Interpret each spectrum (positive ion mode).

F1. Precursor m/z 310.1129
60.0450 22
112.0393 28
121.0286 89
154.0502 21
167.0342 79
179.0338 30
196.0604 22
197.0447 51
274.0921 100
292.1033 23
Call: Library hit: N-acetylneuraminate; C11H19NO9; [M+H]+; CC(=O)NC1C(O)CC(O)(C(=O)O)OC1C(O)C(O)CO. Could also be Aceneuramic acid (CC(=O)NC(C(O)CC(=O)C(=O)O)C(O)C(O)C(O)CO). RT 0.3 min.
Peak formulas, by exact mass: 60.0450: C2H6NO+; 112.0393: C5H6NO2+ (C6H14O7 lost); 121.0286: C7H5O2+ (C4H15NO7 lost); 154.0502: C7H8NO3+ (C4H12O6 lost); 167.0342: C8H7O4+ (C3H13NO5 lost); 179.0338: C9H7O4+ (C2H13NO5 lost); 196.0604: C9H10NO4+ (C2H10O5 lost); 197.0447: C9H9O5+ (C2H11NO4 lost); 274.0921: C11H16NO7+ (2 H2O lost); 292.1033: C11H18NO8+ (H2O lost)

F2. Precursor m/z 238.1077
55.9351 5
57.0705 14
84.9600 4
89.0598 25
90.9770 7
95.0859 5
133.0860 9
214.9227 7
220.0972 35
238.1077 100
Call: Likely formula C12H15NO4 ([M+H]+, ion C12H16NO4+). RT 0.5 min.
Peak formulas, by exact mass: 57.0705: C4H9+ (C8H7NO4 lost); 89.0598: C4H9O2+ (C8H7NO2 lost); 95.0859: C7H11+ (C5H5NO4 lost); 133.0860: C6H13O3+ (C6H3NO lost); 220.0972: C12H14NO3+ (H2O lost); 238.1077: precursor

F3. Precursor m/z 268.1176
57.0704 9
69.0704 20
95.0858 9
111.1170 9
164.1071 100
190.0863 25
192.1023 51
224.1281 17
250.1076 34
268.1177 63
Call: Likely formula C13H17NO5 ([M+H]+, ion C13H18NO5+). RT 0.6 min.
Peak formulas, by exact mass: 57.0704: C4H9+; 69.0704: C5H9+ (C8H9NO5 lost); 95.0858: C7H11+ (C6H7NO5 lost); 111.1170: C8H15+ (C5H3NO5 lost); 164.1071: C10H14NO+ (C3H4O4 lost); 190.0863: C11H12NO2+ (C2H6O3 lost); 192.1023: C11H14NO2+ (C2H4O3 lost); 224.1281: C12H18NO3+ (CO2 lost); 250.1076: C13H16NO4+ (H2O lost); 268.1177: precursor

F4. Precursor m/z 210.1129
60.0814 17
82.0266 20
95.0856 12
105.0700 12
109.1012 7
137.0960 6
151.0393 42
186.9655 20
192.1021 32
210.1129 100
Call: Ion formula C11H16NO3+; adduct and structure open. RT 1.4 min.
Peak formulas, by exact mass: 60.0814: C3H10N+ (C8H6O3 lost); 95.0856: C7H11+ (C4H5NO3 lost); 105.0700: C8H9+ (C3H7NO3 lost); 109.1012: C8H13+ (C3H3NO3 lost); 137.0960: C9H13O+ (C2H3NO2 lost); 151.0393: C8H7O3+ (C3H9N lost); 192.1021: C11H14NO2+ (H2O lost); 210.1129: precursor

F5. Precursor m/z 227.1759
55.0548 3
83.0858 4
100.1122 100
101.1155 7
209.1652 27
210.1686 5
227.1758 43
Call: Ion formula C12H23N2O2+; adduct and structure open. RT 1.6 min.
Peak formulas, by exact mass: 100.1122: C6H14N+ (C6H9NO2 lost); 209.1652: C12H21N2O+ (H2O lost); 227.1758: precursor

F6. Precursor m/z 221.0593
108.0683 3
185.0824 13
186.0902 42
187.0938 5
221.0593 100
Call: Likely formula C10H9ClN4 ([M+H]+, ion C10H10ClN4+). RT 1.7 min.
Structure candidates for C10H9ClN4 [M+H]+, most likely first: 4-N-(6-chloropyridazin-3-yl)benzene-1,4-diamine, Nc1ccc(Nc2ccc(Cl)nn2)cc1: 15%; 4-N-(5-chloropyrimidin-2-yl)benzene-1,4-diamine, Nc1ccc(Nc2ncc(Cl)cn2)cc1: 4%; Nc1ccc(Nc2nccc(Cl)n2)cc1 (in silico): 3%; not listed: 78%
Peak formulas, by exact mass: 185.0824: C10H9N4+ (HCl lost); 186.0902: C10H10N4+•; 221.0593: precursor

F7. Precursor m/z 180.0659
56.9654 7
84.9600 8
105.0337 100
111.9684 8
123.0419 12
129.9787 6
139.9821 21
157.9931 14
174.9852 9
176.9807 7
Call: Ion formula C9H10NO3+; adduct and structure open. RT 1.7 min.
Peak formulas, by exact mass: 105.0337: C7H5O+ (C2H5NO2 lost)

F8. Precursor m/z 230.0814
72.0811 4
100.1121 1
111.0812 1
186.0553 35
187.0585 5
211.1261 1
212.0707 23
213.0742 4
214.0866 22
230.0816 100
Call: Ion formula C13H12NO3+; adduct and structure open. RT 1.8 min.
Peak formulas, by exact mass: 186.0553: C11H8NO2+ (C2H4O lost); 212.0707: C13H10NO2+ (H2O lost); 230.0816: precursor

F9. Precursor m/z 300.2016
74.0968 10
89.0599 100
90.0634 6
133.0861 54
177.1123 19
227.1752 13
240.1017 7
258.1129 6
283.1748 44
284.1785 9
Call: Best structure, with high confidence: Hexaethylene glycol, OCCOCCOCCOCCOCCOCCO (C12H26O7, [M+NH4]+). RT 1.8 min.
Structure candidates for C12H26O7 [M+NH4]+, most likely first: Hexaethylene glycol, OCCOCCOCCOCCOCCOCCO: 92%; not listed: 8%
Peak formulas, by exact mass: 89.0599: C4H9O2+; 133.0861: C6H13O3+ (C6H17NO4 lost); 283.1748: C12H27O7+ (NH3 lost)

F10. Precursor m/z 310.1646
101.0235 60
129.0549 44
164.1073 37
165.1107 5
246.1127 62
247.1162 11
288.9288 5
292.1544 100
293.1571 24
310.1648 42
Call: Ion formula C16H24NO5+; adduct and structure open. RT 1.8 min.
Peak formulas, by exact mass: 101.0235: C4H5O3+; 129.0549: C6H9O3+ (C10H15NO2 lost); 164.1073: C10H14NO+ (C6H10O4 lost); 246.1127: C14H16NO3+ (C2H8O2 lost); 292.1544: C16H22NO4+ (H2O lost); 310.1648: precursor

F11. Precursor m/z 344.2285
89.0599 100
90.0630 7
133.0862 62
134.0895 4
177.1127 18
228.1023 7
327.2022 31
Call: Best structure, with high confidence: heptaethylene glycol, OCCOCCOCCOCCOCCOCCOCCO (C14H30O8, [M+NH4]+). RT 2.0 min.
Structure candidates for C14H30O8 [M+NH4]+, most likely first: heptaethylene glycol, OCCOCCOCCOCCOCCOCCOCCO: 96%; not listed: 4%
Peak formulas, by exact mass: 89.0599: C4H9O2+; 133.0862: C6H13O3+; 177.1127: C8H17O4+ (C6H17NO4 lost); 327.2022: C14H31O8+ (NH3 lost)

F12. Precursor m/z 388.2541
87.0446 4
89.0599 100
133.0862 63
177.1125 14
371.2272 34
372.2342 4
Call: Best structure, with high confidence: Octaethylene glycol, OCCOCCOCCOCCOCCOCCOCCOCCO (C16H34O9, [M+NH4]+). RT 2.1 min.
Structure candidates for C16H34O9 [M+NH4]+, most likely first: Octaethylene glycol, OCCOCCOCCOCCOCCOCCOCCOCCO: 91%; not listed: 9%
Peak formulas, by exact mass: 87.0446: C4H7O2+; 89.0599: C4H9O2+; 133.0862: C6H13O3+; 177.1125: C8H17O4+; 371.2272: C16H35O9+ (NH3 lost)

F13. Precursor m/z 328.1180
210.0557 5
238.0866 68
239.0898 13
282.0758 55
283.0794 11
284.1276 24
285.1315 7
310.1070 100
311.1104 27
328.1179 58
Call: Likely formula C18H17NO5 ([M+H]+, ion C18H18NO5+). RT 2.1 min.
Peak formulas, by exact mass: 210.0557: C13H8NO2+ (C5H10O3 lost); 238.0866: C15H12NO2+ (C3H6O3 lost); 282.0758: C16H12NO4+ (C2H6O lost); 284.1276: C17H18NO3+ (CO2 lost); 310.1070: C18H16NO4+ (H2O lost); 328.1179: precursor

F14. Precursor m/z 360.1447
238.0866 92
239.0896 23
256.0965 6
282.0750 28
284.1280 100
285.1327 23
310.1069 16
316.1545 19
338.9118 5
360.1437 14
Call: Likely formula C19H21NO6 ([M+H]+, ion C19H22NO6+). RT 2.2 min.
Peak formulas, by exact mass: 238.0866: C15H12NO2+ (C4H10O4 lost); 256.0965: C15H14NO3+ (C4H8O3 lost); 282.0750: C16H12NO4+ (C3H10O2 lost); 284.1280: C17H18NO3+ (C2H4O3 lost); 310.1069: C18H16NO4+ (CH6O2 lost); 316.1545: C18H22NO4+ (CO2 lost); 360.1437: precursor

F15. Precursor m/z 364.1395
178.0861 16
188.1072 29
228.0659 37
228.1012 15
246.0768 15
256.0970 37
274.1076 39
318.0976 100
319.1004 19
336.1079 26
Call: Likely formula C18H21NO7 ([M+H]+, ion C18H22NO7+). RT 2.2 min.
Peak formulas, by exact mass: 178.0861: C10H12NO2+ (C8H10O5 lost); 188.1072: C12H14NO+ (C6H8O6 lost); 228.0659: C13H10NO3+ (C5H12O4 lost); 228.1012: C14H14NO2+ (C4H8O5 lost); 246.0768: C13H12NO4+ (C5H10O3 lost); 256.0970: C15H14NO3+ (C3H8O4 lost); 274.1076: C15H16NO4+ (C3H6O3 lost); 318.0976: C16H16NO6+ (C2H6O lost); 336.1079: C16H18NO7+ (C2H4 lost)

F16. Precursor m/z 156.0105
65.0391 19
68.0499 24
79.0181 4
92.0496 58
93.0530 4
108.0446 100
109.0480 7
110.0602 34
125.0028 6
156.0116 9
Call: Best structure, with high confidence: Sulfanilic acid, Nc1ccc(S(=O)(=O)O)cc1 (C6H7NO3S, [M+H-H2O]+). Class: Benzene and substituted derivatives. RT 2.3 min.
Structure candidates for C6H7NO3S [M+H-H2O]+, most likely first: Sulfanilic acid, Nc1ccc(S(=O)(=O)O)cc1: 98%; not listed: 2%
Peak formulas, by exact mass: 65.0391: C5H5+ (CHNO2S lost); 68.0499: C4H6N+ (C2O2S lost); 79.0181: C5H3O+ (CH3NOS lost); 92.0496: C6H6N+ (O2S lost); 108.0446: C6H6NO+ (OS lost); 156.0116: precursor

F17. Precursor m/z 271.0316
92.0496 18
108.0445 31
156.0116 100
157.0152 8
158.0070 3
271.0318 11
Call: [M+H]+, C9H10N4O2S2, Cc1nnc(NS(=O)(=O)c2ccc(N)cc2)s1, sulfamethizole [level 2]. RT 2.3 min.
Peak formulas, by exact mass: 92.0496: C6H6N+ (C3H5N3O2S2 lost); 108.0445: C6H6NO+ (C3H5N3OS2 lost); 156.0116: C6H6NO2S+ (C3H5N3S lost); 271.0318: precursor

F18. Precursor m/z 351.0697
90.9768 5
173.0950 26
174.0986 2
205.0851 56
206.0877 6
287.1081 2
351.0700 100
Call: Unassigned. RT 2.3 min.

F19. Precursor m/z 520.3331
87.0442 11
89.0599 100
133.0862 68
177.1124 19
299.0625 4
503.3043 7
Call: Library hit: undecaethylene glycol; C22H46O12; [M+NH4]+; OCCOCCOCCOCCOCCOCCOCCOCCOCCOCCOCCO. RT 2.4 min.
Peak formulas, by exact mass: 87.0442: C4H7O2+; 89.0599: C4H9O2+; 133.0862: C6H13O3+; 177.1124: C8H17O4+; 503.3043: C22H47O12+ (NH3 lost)

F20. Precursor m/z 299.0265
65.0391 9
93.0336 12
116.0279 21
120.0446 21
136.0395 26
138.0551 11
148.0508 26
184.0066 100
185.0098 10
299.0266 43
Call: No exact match. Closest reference: sulfamethizole, Cc1nnc(NS(=O)(=O)c2ccc(N)cc2)s1 ([M+H]+ 271.0318), shifted by +27.9949 (+CO). Likely C10H10N4O3S2, observed as [M+H]+. The link is tentative. RT 2.4 min.
Peak formulas, by exact mass: 65.0391: C5H5+; 93.0336: C6H5O+; 116.0279: C3H6N3S+ (C7H5NO3S lost); 120.0446: C7H6NO+ (C3H5N3O2S2 lost); 136.0395: C7H6NO2+ (C3H5N3OS2 lost); 138.0551: C7H8NO2+ (C3H3N3OS2 lost); 148.0508: C7H6N3O+ (C3H5NO2S2 lost); 184.0066: C7H6NO3S+ (C3H5N3S lost); 299.0266: precursor

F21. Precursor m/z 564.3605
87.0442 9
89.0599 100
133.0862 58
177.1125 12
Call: [M+NH4]+ of C24H50O13. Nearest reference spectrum dodecaethylene glycol, O(CCOCCOCCO)CCOCCOCCOCCOCCOCCOCCOCCOCCO; the fit is partial, so an isomer is as likely. RT 2.4 min.
Peak formulas, by exact mass: 87.0442: C4H7O2+; 89.0599: C4H9O2+; 133.0862: C6H13O3+; 177.1125: C8H17O4+

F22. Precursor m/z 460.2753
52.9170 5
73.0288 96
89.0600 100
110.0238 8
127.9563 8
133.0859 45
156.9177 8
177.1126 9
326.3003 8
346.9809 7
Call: Likely formula C19H38O11 ([M+NH4]+, ion C19H42NO11+). Class: Carboxylic acids and derivatives. RT 2.5 min.
Structure candidates for C19H38O11 [M+NH4]+, most likely first: O=COCCOCCOCCOCCOCCOCCOCCOCCOCCO (in silico): 21%; not listed: 79%
Peak formulas, by exact mass: 73.0288: C3H5O2+; 89.0600: C4H9O2+; 133.0859: C6H13O3+; 177.1126: C8H17O4+

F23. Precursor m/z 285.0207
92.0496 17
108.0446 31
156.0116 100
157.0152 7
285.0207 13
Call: Ion formula C10H10ClN4O2S+; adduct and structure open. RT 2.5 min.
Peak formulas, by exact mass: 92.0496: C6H6N+ (C4H4ClN3O2S lost); 108.0446: C6H6NO+ (C4H4ClN3OS lost); 156.0116: C6H6NO2S+ (C4H4ClN3 lost); 285.0207: precursor

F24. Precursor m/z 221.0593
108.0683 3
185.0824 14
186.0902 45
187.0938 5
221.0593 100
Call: Likely formula C10H9ClN4 ([M+H]+, ion C10H10ClN4+). RT 2.5 min.
Structure candidates for C10H9ClN4 [M+H]+, most likely first: 4-N-(6-chloropyridazin-3-yl)benzene-1,4-diamine, Nc1ccc(Nc2ccc(Cl)nn2)cc1: 15%; 4-N-(5-chloropyrimidin-2-yl)benzene-1,4-diamine, Nc1ccc(Nc2ncc(Cl)cn2)cc1: 4%; Nc1ccc(Nc2nccc(Cl)n2)cc1 (in silico): 3%; not listed: 78%
Peak formulas, by exact mass: 185.0824: C10H9N4+ (HCl lost); 186.0902: C10H10N4+•; 221.0593: precursor

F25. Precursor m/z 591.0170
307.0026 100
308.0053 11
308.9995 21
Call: Ion formula C20H18Cl2N8NaO4S2+; adduct and structure open. RT 2.5 min.

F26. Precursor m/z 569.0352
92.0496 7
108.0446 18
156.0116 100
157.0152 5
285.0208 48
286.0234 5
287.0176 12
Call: Ion formula C20H19Cl2N8O4S2+; adduct and structure open. RT 2.5 min.
Structure candidates for C10H9ClN4O2S [2M+H]+, most likely first: Sulfachloropyridazine, Nc1ccc(S(=O)(=O)Nc2ccc(Cl)nn2)cc1: 30%; Sulfaclozine, Nc1ccc(S(=O)(=O)Nc2cncc(Cl)n2)cc1: 12%; not listed: 58%
Peak formulas, by exact mass: 92.0496: C6H6N+; 108.0446: C6H6NO+

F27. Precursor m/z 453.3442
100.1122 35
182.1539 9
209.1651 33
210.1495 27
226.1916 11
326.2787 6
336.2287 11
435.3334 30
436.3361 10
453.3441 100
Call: Ion formula C24H45N4O4+; adduct and structure open. Class: Lactams. RT 2.6 min.
Peak formulas, by exact mass: 100.1122: C6H14N+; 182.1539: C11H20NO+; 209.1651: C12H21N2O+; 210.1495: C12H20NO2+; 226.1916: C12H24N3O+; 326.2787: C18H36N3O2+ (C6H9NO2 lost); 336.2287: C18H30N3O3+ (C6H15NO lost); 435.3334: C24H43N4O3+ (H2O lost); 453.3441: precursor

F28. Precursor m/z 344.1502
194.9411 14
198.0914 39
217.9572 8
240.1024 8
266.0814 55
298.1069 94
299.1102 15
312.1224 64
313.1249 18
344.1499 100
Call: Likely formula C19H21NO5 ([M+H]+, ion C19H22NO5+). RT 2.6 min.
Peak formulas, by exact mass: 198.0914: C13H12NO+ (C6H10O4 lost); 240.1024: C15H14NO2+ (C4H8O3 lost); 266.0814: C16H12NO3+ (C3H10O2 lost); 298.1069: C17H16NO4+ (C2H6O lost); 312.1224: C18H18NO4+ (CH4O lost); 344.1499: precursor

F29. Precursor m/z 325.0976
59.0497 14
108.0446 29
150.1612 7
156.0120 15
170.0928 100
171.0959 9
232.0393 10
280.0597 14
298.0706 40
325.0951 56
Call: Likely formula C13H16N4O4S ([M+H]+, ion C13H17N4O4S+). RT 2.7 min.
Structure candidates for C13H16N4O4S [M+H]+, most likely first: COc1cc(N(C)S(=O)(=O)c2ccc(N)cc2)nc(OC)n1: 23%; COc1cc(OC)nc(N(C)S(=O)(=O)c2ccc(N)cc2)n1: 5%; not listed: 72%
Peak formulas, by exact mass: 59.0497: C3H7O+; 108.0446: C6H6NO+; 156.0120: C6H6NO2S+ (C7H11N3O2 lost); 170.0928: C7H12N3O2+ (C6H5NO2S lost); 232.0393: C7H10N3O4S+ (C6H7N lost); 325.0951: precursor

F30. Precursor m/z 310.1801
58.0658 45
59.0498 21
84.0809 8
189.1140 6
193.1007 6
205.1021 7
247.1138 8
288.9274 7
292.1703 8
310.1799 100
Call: Ion formula C20H24NO2+; adduct and structure open. RT 2.8 min.
Peak formulas, by exact mass: 58.0658: C3H8N+; 59.0498: C3H7O+; 84.0809: C5H10N+; 189.1140: C12H15NO+•; 193.1007: C15H13+ (C5H11NO2 lost); 205.1021: C16H13+ (C4H11NO2 lost); 292.1703: C20H22NO+ (H2O lost); 310.1799: precursor

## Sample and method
Instrument: Q Exactive
Preparation in this study: C18 reversed-phase UHPLC, Thermo Q Exactive, positive mode LC-MS/MS.
Run type: standard
Method: C18 RP UHPLC, positive LC-MS/MS, Q Exactive
Material: standard mix
Title: Kulomo-related molecule 94NPD1
